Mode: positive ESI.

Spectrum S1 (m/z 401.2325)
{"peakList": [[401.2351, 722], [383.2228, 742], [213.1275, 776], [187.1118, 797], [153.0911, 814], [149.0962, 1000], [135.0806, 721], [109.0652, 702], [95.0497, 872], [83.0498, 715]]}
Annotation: Unassigned. Eluted at 6.1 min.

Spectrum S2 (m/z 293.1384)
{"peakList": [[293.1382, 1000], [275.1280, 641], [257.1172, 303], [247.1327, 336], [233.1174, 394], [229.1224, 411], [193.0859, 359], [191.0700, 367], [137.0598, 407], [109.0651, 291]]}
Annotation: The ion is C16H21O5+. Estimated probability 1.00. Eluted at 6.1 min.
Annotated peaks: 293.1382 precursor; 275.1280 C16H19O4+ (loss of H2O); 257.1172 C16H17O3+ (loss of 2 H2O); 247.1327 C15H19O3+ (loss of CH2O2); 233.1174 C14H17O3+ (loss of C2H4O2); 229.1224 C15H17O2+ (loss of CH2O2 + H2O); 193.0859 C11H13O3+; 191.0700 C11H11O3+; 137.0598 C8H9O2+; 109.0651 C7H9O+

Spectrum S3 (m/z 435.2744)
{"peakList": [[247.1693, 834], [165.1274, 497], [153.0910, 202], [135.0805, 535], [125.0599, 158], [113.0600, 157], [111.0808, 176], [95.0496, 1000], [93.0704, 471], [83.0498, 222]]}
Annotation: The ion is C25H39O6+. Estimated probability 0.97. Eluted at 6.1 min.
Annotated peaks: 247.1693 C16H23O2+; 165.1274 C11H17O+; 153.0910 C9H13O2+; 125.0599 C7H9O2+; 113.0600 C6H9O2+; 111.0808 C7H11O+; 95.0496 C6H7O+; 93.0704 C7H9+; 83.0498 C5H7O+

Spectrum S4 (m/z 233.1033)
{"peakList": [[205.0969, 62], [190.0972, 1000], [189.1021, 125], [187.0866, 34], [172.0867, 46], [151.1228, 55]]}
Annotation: The ion is C11H13N4O2+. Estimated probability 0.98. Eluted at 6.1 min.
Annotated peaks: 190.0972 C10H12N3O+ (loss of HNCO); 172.0867 C10H10N3+ (loss of CH3NO2)

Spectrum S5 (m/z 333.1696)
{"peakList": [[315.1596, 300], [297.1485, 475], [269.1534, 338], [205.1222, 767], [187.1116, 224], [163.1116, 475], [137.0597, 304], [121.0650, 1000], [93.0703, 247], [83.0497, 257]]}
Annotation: The ion is C19H25O5+. Estimated probability 1.00. Eluted at 6.1 min.
Annotated peaks: 315.1596 C19H23O4+ (loss of H2O); 297.1485 C19H21O3+ (loss of 2 H2O); 269.1534 C18H21O2+ (loss of CH2O2 + H2O); 205.1222 C13H17O2+; 187.1116 C13H15O+; 163.1116 C11H15O+; 137.0597 C8H9O2+; 121.0650 C8H9O+; 93.0703 C7H9+; 83.0497 C5H7O+

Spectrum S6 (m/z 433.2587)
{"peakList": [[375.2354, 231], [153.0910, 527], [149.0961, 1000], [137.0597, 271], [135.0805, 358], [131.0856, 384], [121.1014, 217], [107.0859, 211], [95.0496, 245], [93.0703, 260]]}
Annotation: The ion is C25H37O6+. Estimated probability 1.00. Eluted at 6.1 min.
Annotated peaks: 153.0910 C9H13O2+; 137.0597 C8H9O2+; 131.0856 C10H11+; 107.0859 C8H11+; 95.0496 C6H7O+; 93.0703 C7H9+

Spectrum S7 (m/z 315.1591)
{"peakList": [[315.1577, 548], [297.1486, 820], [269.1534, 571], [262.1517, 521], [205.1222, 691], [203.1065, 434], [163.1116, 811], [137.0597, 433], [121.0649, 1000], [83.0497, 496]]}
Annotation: The ion is C19H23O4+. Estimated probability 1.00. Eluted at 6.1 min.
Annotated peaks: 315.1577 precursor; 297.1486 C19H21O3+ (loss of H2O); 269.1534 C18H21O2+ (loss of CH2O2); 205.1222 C13H17O2+; 203.1065 C13H15O2+; 163.1116 C11H15O+; 137.0597 C8H9O2+; 121.0649 C8H9O+; 83.0497 C5H7O+

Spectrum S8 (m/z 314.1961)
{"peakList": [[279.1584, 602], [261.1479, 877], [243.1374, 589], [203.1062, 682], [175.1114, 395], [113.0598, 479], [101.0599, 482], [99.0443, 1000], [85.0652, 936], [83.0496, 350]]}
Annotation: Likely formula C16H24O5 ([M+NH4]+, ion C16H28NO5+). Estimated probability 0.99. Eluted at 6.1 min.
Annotated peaks: 279.1584 C16H23O4+ (loss of H2O + NH3); 261.1479 C16H21O3+ (loss of 2 H2O + NH3); 243.1374 C16H19O2+ (loss of H9NO3); 203.1062 C13H15O2+; 113.0598 C6H9O2+; 101.0599 C5H9O2+; 99.0443 C5H7O2+; 85.0652 C5H9O+; 83.0496 C5H7O+

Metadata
Source given for the study: Bacillariophyta
Acquired on: Q Exactive
Preparation in this study: Culture extracts concentrated by PPL solid-phase extraction; analysed on a Q Exactive LC-MS.
Extract: PPL solid-phase extraction
Study: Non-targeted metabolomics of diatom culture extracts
Tags: Diatom, Exometabolome, Environmental Metabolomics
